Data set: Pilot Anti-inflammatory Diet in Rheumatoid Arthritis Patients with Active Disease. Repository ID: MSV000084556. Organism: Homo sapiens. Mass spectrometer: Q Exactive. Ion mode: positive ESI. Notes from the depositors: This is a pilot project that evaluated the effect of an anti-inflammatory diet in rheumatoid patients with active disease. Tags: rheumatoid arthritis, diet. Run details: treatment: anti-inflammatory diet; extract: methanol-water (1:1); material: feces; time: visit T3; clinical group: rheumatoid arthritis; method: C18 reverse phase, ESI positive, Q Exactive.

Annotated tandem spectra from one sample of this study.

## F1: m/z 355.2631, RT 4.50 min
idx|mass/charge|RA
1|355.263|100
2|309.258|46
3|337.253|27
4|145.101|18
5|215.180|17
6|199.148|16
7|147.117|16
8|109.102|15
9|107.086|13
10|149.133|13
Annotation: [M+H-2H2O]+, C24H38O4, CC(CCC(=O)O)C1CCC2C3CCC4CC(O)CCC4(C)C3CC(=O)C12C, 12-Ketolithocholic acid [level 2] Stereochemistry is not determined.
Fragment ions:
  m/z 355.263 C24H35O2+ precursor
  m/z 337.253 C24H33O+ (H2O lost)
  m/z 309.258 C23H33+ (CH2O2 lost)
  m/z 215.180 C16H23+
  m/z 199.148 C15H19+
  m/z 149.133 C11H17+
  m/z 147.117 C11H15+
  m/z 145.101 C11H13+
  m/z 109.102 C8H13+
  m/z 107.086 C8H11+

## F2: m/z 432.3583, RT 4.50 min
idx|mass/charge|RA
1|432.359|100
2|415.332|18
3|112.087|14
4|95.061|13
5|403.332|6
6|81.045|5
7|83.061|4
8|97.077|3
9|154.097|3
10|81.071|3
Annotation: Composition C26H46N3O2+; not identified further.
Fragment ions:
  m/z 432.359 C26H46N3O2+ precursor
  m/z 415.332 C26H43N2O2+ (NH3 lost)
  m/z 403.332 C25H43N2O2+ (CH3N lost)
  m/z 154.097 C7H12N3O+
  m/z 112.087 C5H10N3+
  m/z 97.077 C5H9N2+
  m/z 95.061 C5H7N2+
  m/z 83.061 C4H7N2+
  m/z 81.071 C6H9+
  m/z 81.045 C4H5N2+

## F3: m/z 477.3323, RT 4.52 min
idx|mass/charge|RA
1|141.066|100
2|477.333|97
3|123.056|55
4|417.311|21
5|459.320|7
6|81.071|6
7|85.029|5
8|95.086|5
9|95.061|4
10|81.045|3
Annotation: Ion formula probably C27H45N2O5+.
Fragment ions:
  m/z 477.333 C27H45N2O5+ precursor
  m/z 417.311 C25H41N2O3+ (C2H4O2 lost)
  m/z 141.066 C6H9N2O2+
  m/z 123.056 C6H7N2O+
  m/z 95.086 C7H11+
  m/z 85.029 C4H5O2+
  m/z 81.071 C6H9+

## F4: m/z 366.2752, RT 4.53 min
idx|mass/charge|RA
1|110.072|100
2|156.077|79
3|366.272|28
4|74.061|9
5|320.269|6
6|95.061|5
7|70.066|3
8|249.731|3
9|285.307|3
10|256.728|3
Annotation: C20H36N3O3+; most likely C20H35N3O3 as [M+H]+. No structure assigned.
Candidates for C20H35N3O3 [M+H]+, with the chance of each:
  0.14 C14:0 N-Acyl Histidine, CCCCCCCCCCCCCC(=O)NC(Cc1cnc[nH]1)C(=O)O
  0.86 something else
Fragment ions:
  m/z 366.272 C20H36N3O3+ precursor
  m/z 320.269 C19H34N3O+ (CH2O2 lost)
  m/z 156.077 C6H10N3O2+
  m/z 110.072 C5H8N3+
  m/z 95.061 C5H7N2+
  m/z 74.061 C3H8NO+

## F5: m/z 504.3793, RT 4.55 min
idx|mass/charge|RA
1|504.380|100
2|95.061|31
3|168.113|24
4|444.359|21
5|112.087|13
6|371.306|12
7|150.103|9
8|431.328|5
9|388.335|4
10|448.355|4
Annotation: Composition C29H50N3O4+; not identified further.
Fragment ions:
  m/z 504.380 C29H50N3O4+ precursor
  m/z 448.355 C26H46N3O3+ (C3H4O lost)
  m/z 444.359 C27H46N3O2+ (C2H4O2 lost)
  m/z 431.328 C26H43N2O3+ (C3H7NO lost)
  m/z 371.306 C24H39N2O+
  m/z 168.113 C8H14N3O+
  m/z 150.103 C8H12N3+
  m/z 112.087 C5H10N3+
  m/z 95.061 C5H7N2+

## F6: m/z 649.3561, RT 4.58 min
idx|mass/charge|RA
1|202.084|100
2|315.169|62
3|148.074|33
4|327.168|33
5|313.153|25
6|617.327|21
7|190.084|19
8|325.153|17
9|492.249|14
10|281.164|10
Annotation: Not annotated.

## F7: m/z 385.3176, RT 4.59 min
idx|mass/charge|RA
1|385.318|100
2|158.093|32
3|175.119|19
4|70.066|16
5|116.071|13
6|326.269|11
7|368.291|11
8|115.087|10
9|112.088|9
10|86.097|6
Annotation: Putatively C14:0 N-Acyl Arginine (C20H40N4O3, [M+H]+): CCCCCCCCCCCCCC(=O)NC(CCCN=C(N)N)C(=O)O The spectrum does not place double bonds or branches.
Fragment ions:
  m/z 385.318 C20H41N4O3+ precursor
  m/z 368.291 C20H38N3O3+ (NH3 lost)
  m/z 326.269 C19H36NO3+ (CH5N3 lost)
  m/z 175.119 C6H15N4O2+
  m/z 158.093 C6H12N3O2+
  m/z 116.071 C5H10NO2+
  m/z 115.087 C5H11N2O+
  m/z 112.088 C5H10N3+
  m/z 70.066 C4H8N+

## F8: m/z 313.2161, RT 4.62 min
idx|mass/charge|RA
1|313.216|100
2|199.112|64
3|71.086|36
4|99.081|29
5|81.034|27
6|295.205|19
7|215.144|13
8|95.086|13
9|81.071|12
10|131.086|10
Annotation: The ion is best explained as C21H29O2+.
Fragment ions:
  m/z 313.216 C21H29O2+ precursor
  m/z 295.205 C21H27O+ (H2O lost)
  m/z 215.144 C15H19O+ (C6H10O lost)
  m/z 199.112 C14H15O+
  m/z 131.086 C10H11+
  m/z 99.081 C6H11O+
  m/z 95.086 C7H11+
  m/z 81.071 C6H9+
  m/z 81.034 C5H5O+
  m/z 71.086 C5H11+

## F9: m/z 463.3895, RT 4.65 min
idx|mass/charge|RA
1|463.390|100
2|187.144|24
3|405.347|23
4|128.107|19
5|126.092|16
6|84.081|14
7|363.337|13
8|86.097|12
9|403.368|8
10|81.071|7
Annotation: Composition C28H51N2O3+; not identified further.
Fragment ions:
  m/z 463.390 C28H51N2O3+ precursor
  m/z 405.347 C25H45N2O2+ (C3H6O lost)
  m/z 403.368 C26H47N2O+ (C2H4O2 lost)
  m/z 363.337 C23H43N2O+
  m/z 187.144 C9H19N2O2+
  m/z 128.107 C7H14NO+
  m/z 126.092 C7H12NO+
  m/z 86.097 C5H12N+
  m/z 84.081 C5H10N+
  m/z 81.071 C6H9+

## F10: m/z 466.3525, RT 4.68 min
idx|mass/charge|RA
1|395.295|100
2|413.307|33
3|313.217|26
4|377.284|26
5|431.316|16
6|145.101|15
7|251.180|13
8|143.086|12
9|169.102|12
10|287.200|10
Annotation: C27H48NO5+; most likely C27H44O5 as [M+NH4]+. No structure assigned. Class: Steroids and steroid derivatives.
Candidates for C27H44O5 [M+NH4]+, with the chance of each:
  0.15 3alpha,12alpha-Dihydroxy-7-oxo-5beta-cholestan-26-oic acid, CC(CCCC(C)C1CCC2C3C(=O)CC4CC(O)CCC4(C)C3CC(O)C12C)C(=O)O
  0.04 CC1(C)CCC(C(C)(O)C2CCC3(O)C4=CCC5CC(O)C(O)CC5(C)C4CCC23C)O1
  0.81 something else
Fragment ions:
  m/z 431.316 C27H43O4+ (H2O + NH3 lost)
  m/z 413.307 C27H41O3+ (2 H2O + NH3 lost)
  m/z 395.295 C27H39O2+ (H9NO3 lost)
  m/z 377.284 C27H37O+ (H11NO4 lost)
  m/z 251.180 C19H23+
  m/z 169.102 C13H13+
  m/z 145.101 C11H13+
  m/z 143.086 C11H11+

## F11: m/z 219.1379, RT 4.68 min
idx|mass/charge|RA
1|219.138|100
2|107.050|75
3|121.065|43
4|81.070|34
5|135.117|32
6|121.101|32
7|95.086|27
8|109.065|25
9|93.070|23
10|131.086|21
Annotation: Composition C14H19O2+; not identified further.
Fragment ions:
  m/z 219.138 C14H19O2+ precursor
  m/z 135.117 C10H15+ (C4H4O2 lost)
  m/z 131.086 C10H11+ (C4H8O2 lost)
  m/z 121.101 C9H13+ (C5H6O2 lost)
  m/z 121.065 C8H9O+ (C6H10O lost)
  m/z 109.065 C7H9O+
  m/z 107.050 C7H7O+
  m/z 95.086 C7H11+
  m/z 93.070 C7H9+
  m/z 81.070 C6H9+

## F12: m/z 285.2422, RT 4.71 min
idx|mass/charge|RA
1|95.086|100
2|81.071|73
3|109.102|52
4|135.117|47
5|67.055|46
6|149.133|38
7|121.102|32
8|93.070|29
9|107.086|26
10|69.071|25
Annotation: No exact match. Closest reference: FA 18:2;O ([M+H]+ 297.2424), shifted by -12.0000 (-C). Ion C17H33O3+, neutral C17H32O3. The scaffold is a hypothesis.
Fragment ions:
  m/z 149.133 C11H17+
  m/z 135.117 C10H15+
  m/z 121.102 C9H13+
  m/z 109.102 C8H13+
  m/z 107.086 C8H11+
  m/z 95.086 C7H11+
  m/z 93.070 C7H9+
  m/z 81.071 C6H9+
  m/z 69.071 C5H9+
  m/z 67.055 C5H7+

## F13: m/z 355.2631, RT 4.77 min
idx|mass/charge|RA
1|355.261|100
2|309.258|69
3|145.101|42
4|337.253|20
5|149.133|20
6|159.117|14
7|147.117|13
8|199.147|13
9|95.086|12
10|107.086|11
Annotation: No confident match or formula.

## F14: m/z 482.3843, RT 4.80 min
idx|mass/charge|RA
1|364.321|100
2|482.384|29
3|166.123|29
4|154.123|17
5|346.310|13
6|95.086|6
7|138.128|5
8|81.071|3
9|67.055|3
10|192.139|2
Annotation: Ion formula probably C28H52NO5+.
Fragment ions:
  m/z 482.384 C28H52NO5+ precursor
  m/z 364.321 C23H42NO2+
  m/z 346.310 C23H40NO+
  m/z 166.123 C10H16NO+
  m/z 154.123 C9H16NO+
  m/z 138.128 C9H16N+
  m/z 95.086 C7H11+

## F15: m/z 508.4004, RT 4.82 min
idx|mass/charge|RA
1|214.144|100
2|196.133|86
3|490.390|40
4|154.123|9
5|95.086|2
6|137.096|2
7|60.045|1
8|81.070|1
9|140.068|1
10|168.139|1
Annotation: Ion formula probably C30H54NO5+.
Fragment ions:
  m/z 490.390 C30H52NO4+ (H2O lost)
  m/z 214.144 C11H20NO3+
  m/z 196.133 C11H18NO2+
  m/z 154.123 C9H16NO+

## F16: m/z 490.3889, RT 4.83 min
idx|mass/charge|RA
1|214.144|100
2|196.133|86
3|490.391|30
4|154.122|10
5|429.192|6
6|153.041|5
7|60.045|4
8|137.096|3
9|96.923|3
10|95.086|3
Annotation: Composition C30H52NO4+; not identified further.
Fragment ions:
  m/z 490.391 C30H52NO4+ precursor
  m/z 214.144 C11H20NO3+
  m/z 196.133 C11H18NO2+
  m/z 154.122 C9H16NO+

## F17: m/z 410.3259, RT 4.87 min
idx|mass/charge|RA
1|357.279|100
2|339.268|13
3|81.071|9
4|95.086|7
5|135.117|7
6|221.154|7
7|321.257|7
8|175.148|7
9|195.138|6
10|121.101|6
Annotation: Level 3: C24H40O4 | [M+NH4]+ | Deoxycholic acid or isomer | CC(CCC(=O)O)C1CCC2C3CCC4CC(O)CCC4(C)C3CC(O)C12C Alternative with the same formula: ChenoDeoxyCholic acid (CC(CCC(=O)O)C1CCC2C3C(O)CC4CC(O)CCC4(C)C3CCC12C).
Fragment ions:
  m/z 357.279 C24H37O2+ (2 H2O + NH3 lost)
  m/z 339.268 C24H35O+ (H9NO3 lost)
  m/z 221.154 C14H21O2+
  m/z 195.138 C12H19O2+
  m/z 175.148 C13H19+
  m/z 135.117 C10H15+
  m/z 121.101 C9H13+
  m/z 95.086 C7H11+
  m/z 81.071 C6H9+

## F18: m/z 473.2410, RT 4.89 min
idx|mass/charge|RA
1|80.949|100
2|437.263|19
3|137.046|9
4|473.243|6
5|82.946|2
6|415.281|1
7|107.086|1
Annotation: No confident match or formula.

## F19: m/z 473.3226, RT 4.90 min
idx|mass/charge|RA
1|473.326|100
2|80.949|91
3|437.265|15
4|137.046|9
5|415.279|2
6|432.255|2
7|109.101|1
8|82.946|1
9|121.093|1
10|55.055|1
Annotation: Unassigned.

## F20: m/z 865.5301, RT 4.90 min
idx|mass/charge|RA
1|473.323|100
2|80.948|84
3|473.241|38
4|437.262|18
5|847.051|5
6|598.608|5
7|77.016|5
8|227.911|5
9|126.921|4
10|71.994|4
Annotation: No confident match or formula.
